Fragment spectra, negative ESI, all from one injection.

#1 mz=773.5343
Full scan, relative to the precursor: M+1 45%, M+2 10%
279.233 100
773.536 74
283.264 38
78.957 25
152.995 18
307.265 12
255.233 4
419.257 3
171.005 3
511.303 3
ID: Lipid: PG 18:0_18:2 (C42H79O10P, [M-H]-). Double-bond positions are not determined. RT = 8.0 min CE 40.
Peak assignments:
- m/z 152.995 C3H6O5P-
- m/z 255.233 C16H31O2-
- m/z 279.233 C18H31O2-
- m/z 283.264 C18H35O2-
- m/z 307.265 C20H35O2-
- m/z 773.536 C42H78O10P- (precursor)

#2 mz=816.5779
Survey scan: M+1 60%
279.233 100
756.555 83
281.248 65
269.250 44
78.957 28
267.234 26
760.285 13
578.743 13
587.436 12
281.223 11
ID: Lipid: PC 35:2 (C43H82NO8P, [M+HCOO]-). Only the total of carbons and double bonds is known. RT = 8.0 min CE 40.
Peak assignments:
- m/z 279.233 C18H31O2-
- m/z 281.248 C18H33O2-
- m/z 756.555 C42H79NO8P- (loss of C2H4O2)

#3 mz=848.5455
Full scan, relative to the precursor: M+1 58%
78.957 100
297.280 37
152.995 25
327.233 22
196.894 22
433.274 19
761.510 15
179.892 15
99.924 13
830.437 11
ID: Level 3: PS 19:0_22:6 | C47H80NO10P | [M-H]-. RT = 7.9 min CE 40.
Peak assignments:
- m/z 297.280 C19H37O2-
- m/z 327.233 C22H31O2-
- m/z 433.274 C29H37O3-
- m/z 761.510 C44H74O8P- (loss of C3H5NO2)

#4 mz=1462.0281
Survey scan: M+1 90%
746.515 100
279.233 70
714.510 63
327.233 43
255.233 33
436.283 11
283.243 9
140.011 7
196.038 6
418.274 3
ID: Not annotated. RT = 7.9 min CE 40.

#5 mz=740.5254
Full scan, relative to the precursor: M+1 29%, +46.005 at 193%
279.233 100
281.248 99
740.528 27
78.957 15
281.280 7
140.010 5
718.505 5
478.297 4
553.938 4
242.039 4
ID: Fragments are those of a phosphatidylethanolamine. Mass fits PE 18:1_18:2, C41H76NO8P, as [M-H]-. Chain lengths come from the fragments; sn-positions and double-bond positions are open. RT = 7.9 min CE 40.
Peak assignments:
- m/z 279.233 C18H31O2-
- m/z 281.248 C18H33O2-
- m/z 740.528 C41H75NO8P- (precursor)

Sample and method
Organism: Mus musculus
Instrument: Thermo Q Exactive Plus Orbitrap
Sample metadata: time: 2 weeks post-surgery; treatment: transverse aortic constriction; material: heart; method: negative ion mode, reversed phase C18; genotype: Fgf21 floxed control (wild type)
Dataset: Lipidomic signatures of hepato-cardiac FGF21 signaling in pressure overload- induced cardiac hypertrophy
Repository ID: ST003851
